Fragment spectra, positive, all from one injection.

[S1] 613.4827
613.4818,100% <precursor>
335.2571,24% <C21H35O3+>
95.0859,16% <C7H11+>
595.4718,14% <C39H63O4+ loss of H2O>
109.1013,14% <C8H13+>
261.2204,14% <C18H29O+>
337.2742,13% <C21H37O3+>
81.0704,13% <C6H9+>
121.1014,10% <C9H13+>
123.1168,10% <C9H15+>
135.1165,9% <C10H15+>
259.2049,9% <C18H27O+>
133.1011,9% <C10H13+>
93.0702,8% <C7H9+>
The ion is C39H65O5+. Likely class: Glycerolipids. Confidence 1.00. RT 411 s.

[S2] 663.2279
287.0545,100% <C15H11O6+>
231.0496,34% <C9H11O7+>
249.0600,10% <C9H13O8+>
145.0494,5% <C6H9O4+>
55.0550,5% <C4H7+>
73.0654,4% <C4H9O+>
127.0390,4% <C6H7O3+>
85.0289,2%
81.0339,2%
The ion is C32H39O15+. Confidence 0.97. RT 423 s.

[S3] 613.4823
613.4814,100% <precursor>
335.2575,25% <C21H35O3+>
261.2208,20% <C18H29O+>
81.0704,15% <C6H9+>
595.4724,14% <C39H63O4+ loss of H2O>
259.2055,13% <C18H27O+>
95.0858,13% <C7H11+>
109.1014,12% <C8H13+>
337.2732,11% <C21H37O3+>
135.1170,10% <C10H15+>
147.1169,9% <C11H15+>
161.1323,9% <C12H17+>
67.0549,9% <C5H7+>
521.4378,9% <C36H57O2+ loss of C3H8O3>
The ion is C39H65O5+. Confidence 1.00. RT 421 s.

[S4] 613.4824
613.4814,100% <precursor>
335.2577,25% <C21H35O3+>
95.0858,18% <C7H11+>
261.2204,17% <C18H29O+>
109.1015,14% <C8H13+>
595.4716,14% <C39H63O4+ loss of H2O>
81.0703,13% <C6H9+>
337.2729,12% <C21H37O3+>
259.2055,11% <C18H27O+>
135.1167,11% <C10H15+>
333.2423,11% <C21H33O3+>
121.1013,11% <C9H13+>
161.1322,10% <C12H17+>
147.1168,9% <C11H15+>
The ion is C39H65O5+. Likely class: Glycerolipids. Confidence 1.00. RT 422 s.

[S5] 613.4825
613.4819,100% <precursor>
335.2576,27% <C21H35O3+>
109.1014,16% <C8H13+>
95.0858,16% <C7H11+>
261.2210,16% <C18H29O+>
595.4707,14% <C39H63O4+ loss of H2O>
81.0703,14% <C6H9+>
337.2732,13% <C21H37O3+>
121.1012,11% <C9H13+>
259.2057,10% <C18H27O+>
147.1164,9% <C11H15+>
135.1168,9% <C10H15+>
521.4337,9% <C36H57O2+ loss of C3H8O3>
67.0550,9% <C5H7+>
The ion is C39H65O5+. Confidence 1.00. RT 413 s.

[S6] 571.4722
571.4718,100% <precursor>
97.1015,33% <C7H13+>
83.0859,31% <C6H11+>
69.0705,25% <C5H9+>
121.1012,25% <C9H13+>
95.0858,21% <C7H11+>
93.0702,21% <C7H9+>
81.0703,16% <C6H9+>
67.0547,15% <C5H7+>
57.0707,15% <C4H9+>
55.0549,14% <C4H7+>
135.1168,13% <C10H15+>
79.0549,13% <C6H7+>
111.1170,12% <C8H15+>
The ion is C37H63O4+. Confidence 0.99. RT 421 s.

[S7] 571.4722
571.4710,100% <precursor>
83.0860,37% <C6H11+>
97.1015,32% <C7H13+>
69.0704,24% <C5H9+>
93.0701,24% <C7H9+>
121.1011,20% <C9H13+>
81.0704,19% <C6H9+>
95.0859,19% <C7H11+>
111.1166,16% <C8H15+>
55.0549,15% <C4H7+>
79.0548,14% <C6H7+>
135.1168,14% <C10H15+>
107.0856,13% <C8H11+>
67.0547,13% <C5H7+>
The ion is C37H63O4+. Confidence 0.99. RT 420 s.

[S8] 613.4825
613.4815,100% <precursor>
335.2576,27% <C21H35O3+>
95.0859,16% <C7H11+>
261.2210,15% <C18H29O+>
337.2729,15% <C21H37O3+>
109.1014,13% <C8H13+>
81.0704,13% <C6H9+>
259.2054,13% <C18H27O+>
333.2404,12%
595.4711,11% <C39H63O4+ loss of H2O>
135.1168,10% <C10H15+>
123.1168,9% <C9H15+>
121.1012,9% <C9H13+>
147.1163,9% <C11H15+>
The ion is C39H65O5+. Confidence 1.00. RT 418 s.

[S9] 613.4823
613.4816,100% <precursor>
335.2575,25% <C21H35O3+>
261.2212,19% <C18H29O+>
95.0859,17% <C7H11+>
109.1014,14% <C8H13+>
595.4705,14% <C39H63O4+ loss of H2O>
81.0703,13% <C6H9+>
337.2738,13% <C21H37O3+>
259.2045,12% <C18H27O+>
121.1010,11% <C9H13+>
135.1167,10% <C10H15+>
123.1169,10% <C9H15+>
333.2416,9% <C21H33O3+>
67.0548,9% <C5H7+>
The ion is C39H65O5+. Confidence 1.00. RT 416 s.

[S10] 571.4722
571.4712,100% <precursor>
97.1015,44% <C7H13+>
83.0860,33% <C6H11+>
69.0705,30% <C5H9+>
93.0704,22% <C7H9+>
121.1014,22% <C9H13+>
95.0859,22% <C7H11+>
81.0703,20% <C6H9+>
135.1171,15% <C10H15+>
57.0705,14% <C4H9+>
109.1013,14% <C8H13+>
67.0548,14% <C5H7+>
111.1173,13% <C8H15+>
55.0550,12% <C4H7+>
The ion is C37H63O4+. Confidence 0.99. RT 422 s.

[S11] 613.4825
613.4815,100% <precursor>
335.2571,26% <C21H35O3+>
95.0859,18% <C7H11+>
261.2210,17% <C18H29O+>
109.1014,14% <C8H13+>
81.0704,14% <C6H9+>
595.4719,14% <C39H63O4+ loss of H2O>
337.2736,13% <C21H37O3+>
259.2052,12% <C18H27O+>
135.1171,10% <C10H15+>
159.1165,10% <C12H15+>
123.1169,9% <C9H15+>
521.4351,9% <C36H57O2+ loss of C3H8O3>
147.1164,9% <C11H15+>
The ion is C39H65O5+. Likely class: Glycerolipids. Confidence 1.00. RT 412 s.

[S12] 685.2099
567.1464,100% <C27H28NaO12+ loss of C5H10O3>
281.0995,53% <C12H18NaO6+>
309.0364,32% <C15H10NaO6+>
685.2108,11% <precursor>
97.0651,11% <C6H9O+>
471.0905,10%
167.0313,6% <C6H8NaO4+>
557.0884,5% <C24H22NaO14+ loss of C8H16O>
335.0031,5%
334.9700,4%
271.0409,4%
539.0851,4%
627.0417,3%
169.9865,3%
C32H38NaO15+; most likely C32H38O15 as [M+Na]+. No structure assigned. Confidence 0.92. RT 423 s.

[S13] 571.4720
571.4713,100% <precursor>
83.0860,39% <C6H11+>
97.1015,38% <C7H13+>
121.1012,25% <C9H13+>
69.0705,23% <C5H9+>
81.0705,21% <C6H9+>
93.0701,19% <C7H9+>
95.0858,18% <C7H11+>
111.1168,18% <C8H15+>
107.0856,15% <C8H11+>
135.1165,15% <C10H15+>
67.0549,14% <C5H7+>
79.0548,14% <C6H7+>
55.0551,13% <C4H7+>
The ion is C37H63O4+. Likely class: Glycerolipids. Confidence 0.99. RT 424 s.

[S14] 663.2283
287.0544,100% <C15H11O6+>
249.0600,62% <C9H13O8+>
231.0497,30% <C9H11O7+>
155.0337,22% <C7H7O4+>
187.0597,21% <C8H11O5+>
145.0490,18% <C6H9O4+>
127.0389,14% <C6H7O3+>
97.0287,9% <C5H5O2+>
213.0396,9% <C9H9O6+>
163.0597,8% <C6H11O5+>
165.0181,7% <C8H5O4+>
85.0288,6% <C4H5O2+>
73.0653,5% <C4H9O+>
55.0549,5% <C4H7+>
The ion is C32H39O15+. Confidence 0.96. RT 413 s.

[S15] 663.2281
287.0545,100% <C15H11O6+>
231.0497,39% <C9H11O7+>
249.0601,13% <C9H13O8+>
145.0494,6% <C6H9O4+>
55.0550,5% <C4H7+>
127.0390,5% <C6H7O3+>
73.0653,5% <C4H9O+>
85.0289,4%
213.0388,2%
129.1272,2%
81.0342,2%
69.0341,2%
The ion is C32H39O15+. Confidence 0.97. RT 422 s.

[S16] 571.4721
571.4719,100% <precursor>
83.0860,38% <C6H11+>
97.1014,36% <C7H13+>
69.0705,32% <C5H9+>
95.0859,26% <C7H11+>
93.0702,22% <C7H9+>
81.0703,21% <C6H9+>
121.1013,21% <C9H13+>
57.0706,16% <C4H9+>
107.0856,16% <C8H11+>
79.0547,15% <C6H7+>
55.0550,15% <C4H7+>
111.1167,14% <C8H15+>
71.0860,13% <C5H11+>
The ion is C37H63O4+. Confidence 0.99. RT 413 s.

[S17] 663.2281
287.0545,100% <C15H11O6+>
249.0601,73% <C9H13O8+>
231.0498,25% <C9H11O7+>
155.0338,24% <C7H7O4+>
187.0599,24% <C8H11O5+>
145.0494,17% <C6H9O4+>
127.0389,14% <C6H7O3+>
97.0286,11% <C5H5O2+>
165.0173,11%
213.0385,10% <C9H9O6+>
85.0289,7% <C4H5O2+>
137.0230,6% <C7H5O3+>
73.0654,6% <C4H9O+>
195.0289,6% <C9H7O5+>
The ion is C32H39O15+. Confidence 0.96. RT 419 s.

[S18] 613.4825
613.4817,100% <precursor>
335.2573,22% <C21H35O3+>
261.2212,16% <C18H29O+>
95.0860,16% <C7H11+>
81.0704,14% <C6H9+>
337.2736,13% <C21H37O3+>
109.1014,13% <C8H13+>
595.4699,13% <C39H63O4+ loss of H2O>
67.0548,10% <C5H7+>
259.2051,10% <C18H27O+>
121.1011,10% <C9H13+>
161.1323,9% <C12H17+>
123.1168,9% <C9H15+>
147.1169,9% <C11H15+>
The ion is C39H65O5+. Likely class: Glycerolipids. Confidence 1.00. RT 420 s.

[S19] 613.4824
613.4813,100% <precursor>
335.2573,23% <C21H35O3+>
261.2207,18% <C18H29O+>
95.0859,17% <C7H11+>
81.0703,16% <C6H9+>
109.1013,14% <C8H13+>
595.4722,13% <C39H63O4+ loss of H2O>
337.2738,13% <C21H37O3+>
135.1167,12% <C10H15+>
259.2054,12% <C18H27O+>
147.1169,10% <C11H15+>
121.1010,10% <C9H13+>
161.1323,10% <C12H17+>
333.2408,9%
The ion is C39H65O5+. Likely class: Glycerolipids. Confidence 1.00. RT 417 s.

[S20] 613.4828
613.4815,100% <precursor>
335.2568,24% <C21H35O3+>
337.2733,16% <C21H37O3+>
261.2210,16% <C18H29O+>
95.0859,14% <C7H11+>
109.1014,14% <C8H13+>
81.0704,13% <C6H9+>
595.4733,13% <C39H63O4+ loss of H2O>
121.1012,10% <C9H13+>
147.1163,9% <C11H15+>
123.1169,9% <C9H15+>
333.2425,9% <C21H33O3+>
521.4337,8% <C36H57O2+ loss of C3H8O3>
135.1167,8% <C10H15+>
The ion is C39H65O5+. Confidence 1.00. RT 405 s.

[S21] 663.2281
287.0542,100% <C15H11O6+>
249.0600,70% <C9H13O8+>
187.0600,22% <C8H11O5+>
145.0494,21% <C6H9O4+>
127.0390,20% <C6H7O3+>
231.0501,18% <C9H11O7+>
155.0337,17% <C7H7O4+>
165.0178,13% <C8H5O4+>
163.0598,10% <C6H11O5+>
97.0288,10% <C5H5O2+>
213.0384,9%
73.0653,8% <C4H9O+>
137.0232,8% <C7H5O3+>
85.0289,7% <C4H5O2+>
The ion is C32H39O15+. Confidence 0.96. RT 416 s.

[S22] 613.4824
613.4812,100% <precursor>
335.2578,22% <C21H35O3+>
261.2211,15% <C18H29O+>
95.0858,13% <C7H11+>
81.0704,13% <C6H9+>
337.2730,12% <C21H37O3+>
109.1013,12% <C8H13+>
595.4723,12% <C39H63O4+ loss of H2O>
259.2054,11% <C18H27O+>
121.1012,10% <C9H13+>
521.4339,9% <C36H57O2+ loss of C3H8O3>
135.1165,9% <C10H15+>
173.1325,8% <C13H17+>
147.1162,8% <C11H15+>
The ion is C39H65O5+. Confidence 1.00. RT 414 s.

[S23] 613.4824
613.4816,100% <precursor>
335.2580,25% <C21H35O3+>
95.0859,18% <C7H11+>
81.0703,18% <C6H9+>
261.2205,17% <C18H29O+>
109.1014,16% <C8H13+>
337.2731,14% <C21H37O3+>
259.2054,13% <C18H27O+>
595.4720,13% <C39H63O4+ loss of H2O>
121.1011,11% <C9H13+>
135.1169,10% <C10H15+>
67.0549,9% <C5H7+>
123.1167,9% <C9H15+>
147.1162,9% <C11H15+>
The ion is C39H65O5+. Confidence 1.00. RT 423 s.

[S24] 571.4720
571.4705,100% <precursor>
97.1015,39% <C7H13+>
83.0860,37% <C6H11+>
69.0704,29% <C5H9+>
121.1011,26% <C9H13+>
95.0859,23% <C7H11+>
93.0702,22% <C7H9+>
81.0703,21% <C6H9+>
135.1166,18% <C10H15+>
55.0550,17% <C4H7+>
67.0548,15% <C5H7+>
57.0706,15% <C4H9+>
109.1012,12% <C8H13+>
111.1167,11% <C8H15+>
The ion is C37H63O4+. Confidence 0.99. RT 416 s.

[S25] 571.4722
571.4718,100% <precursor>
83.0860,37% <C6H11+>
97.1014,30% <C7H13+>
69.0705,27% <C5H9+>
81.0704,22% <C6H9+>
121.1013,21% <C9H13+>
93.0704,21% <C7H9+>
95.0858,20% <C7H11+>
57.0706,15% <C4H9+>
67.0548,14% <C5H7+>
107.0857,14% <C8H11+>
71.0861,13% <C5H11+>
135.1167,13% <C10H15+>
79.0547,12% <C6H7+>
The ion is C37H63O4+. Confidence 0.99. RT 417 s.

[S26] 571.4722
571.4717,100% <precursor>
97.1015,37% <C7H13+>
83.0860,34% <C6H11+>
95.0858,23% <C7H11+>
121.1012,22% <C9H13+>
69.0706,22% <C5H9+>
93.0702,19% <C7H9+>
81.0703,17% <C6H9+>
111.1170,17% <C8H15+>
135.1168,16% <C10H15+>
57.0706,15% <C4H9+>
79.0547,15% <C6H7+>
67.0550,15% <C5H7+>
55.0550,12% <C4H7+>
The ion is C37H63O4+. Likely class: Glycerolipids. Confidence 0.99. RT 419 s.

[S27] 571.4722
571.4713,100% <precursor>
83.0859,39% <C6H11+>
97.1016,30% <C7H13+>
69.0705,27% <C5H9+>
81.0704,25% <C6H9+>
121.1010,21% <C9H13+>
93.0703,19% <C7H9+>
95.0858,19% <C7H11+>
57.0706,16% <C4H9+>
111.1169,16% <C8H15+>
67.0549,15% <C5H7+>
55.0550,14% <C4H7+>
79.0547,13% <C6H7+>
135.1169,13% <C10H15+>
The ion is C37H63O4+. Confidence 0.99. RT 412 s.

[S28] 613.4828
613.4821,100% <precursor>
335.2575,22% <C21H35O3+>
261.2209,15% <C18H29O+>
95.0859,15% <C7H11+>
337.2744,14% <C21H37O3+>
81.0704,14% <C6H9+>
109.1014,14% <C8H13+>
259.2052,14% <C18H27O+>
121.1012,11% <C9H13+>
333.2430,11% <C21H33O3+>
135.1168,10% <C10H15+>
595.4670,10%
161.1319,9% <C12H17+>
159.1165,9% <C12H15+>
The ion is C39H65O5+. Likely class: Glycerolipids. Confidence 1.00. RT 408 s.

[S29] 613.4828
613.4815,100% <precursor>
335.2574,26% <C21H35O3+>
95.0859,17% <C7H11+>
261.2209,17% <C18H29O+>
81.0703,16% <C6H9+>
595.4741,15% <C39H63O4+ loss of H2O>
337.2746,13% <C21H37O3+>
121.1013,12% <C9H13+>
67.0549,12% <C5H7+>
259.2045,12% <C18H27O+>
109.1015,12% <C8H13+>
123.1169,11% <C9H15+>
161.1318,10% <C12H17+>
135.1172,10% <C10H15+>
The ion is C39H65O5+. Confidence 1.00. RT 407 s.

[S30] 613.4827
613.4818,100% <precursor>
335.2572,24% <C21H35O3+>
337.2732,16% <C21H37O3+>
261.2208,16% <C18H29O+>
81.0704,15% <C6H9+>
259.2058,14% <C18H27O+>
109.1014,14% <C8H13+>
95.0860,12% <C7H11+>
595.4689,11%
333.2422,10% <C21H33O3+>
67.0549,10% <C5H7+>
121.1011,10% <C9H13+>
147.1171,9% <C11H15+>
123.1171,9% <C9H15+>
The ion is C39H65O5+. Confidence 1.00. RT 406 s.

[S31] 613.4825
613.4814,100% <precursor>
335.2576,25% <C21H35O3+>
95.0858,15% <C7H11+>
261.2214,15% <C18H29O+>
81.0704,14% <C6H9+>
337.2730,12% <C21H37O3+>
595.4701,12% <C39H63O4+ loss of H2O>
109.1014,12% <C8H13+>
259.2048,10% <C18H27O+>
67.0549,9% <C5H7+>
135.1167,9% <C10H15+>
121.1013,9% <C9H13+>
123.1167,8% <C9H15+>
333.2420,8% <C21H33O3+>
The ion is C39H65O5+. Confidence 1.00. RT 409 s.

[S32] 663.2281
287.0545,100% <C15H11O6+>
249.0601,75% <C9H13O8+>
231.0494,32% <C9H11O7+>
187.0599,23% <C8H11O5+>
155.0337,21% <C7H7O4+>
127.0390,16% <C6H7O3+>
145.0493,16% <C6H9O4+>
213.0383,9%
163.0599,9% <C6H11O5+>
97.0286,8% <C5H5O2+>
85.0287,8% <C4H5O2+>
165.0183,8% <C8H5O4+>
137.0234,6% <C7H5O3+>
55.0550,5% <C4H7+>
The ion is C32H39O15+. Likely class: Flavonoids. Confidence 0.96. RT 414 s.

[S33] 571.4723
571.4713,100% <precursor>
97.1014,35% <C7H13+>
83.0860,31% <C6H11+>
69.0705,29% <C5H9+>
95.0858,23% <C7H11+>
93.0702,22% <C7H9+>
121.1013,21% <C9H13+>
81.0704,17% <C6H9+>
67.0548,16% <C5H7+>
111.1173,16% <C8H15+>
107.0857,12% <C8H11+>
135.1167,12% <C10H15+>
57.0706,12% <C4H9+>
71.0862,11% <C5H11+>
The ion is C37H63O4+. Confidence 0.99. RT 415 s.

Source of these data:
Source: Dryopteris
Acquired on: Orbitrap Fusion
Setting: botanical garden, adult live plants
Material: leaf
Study: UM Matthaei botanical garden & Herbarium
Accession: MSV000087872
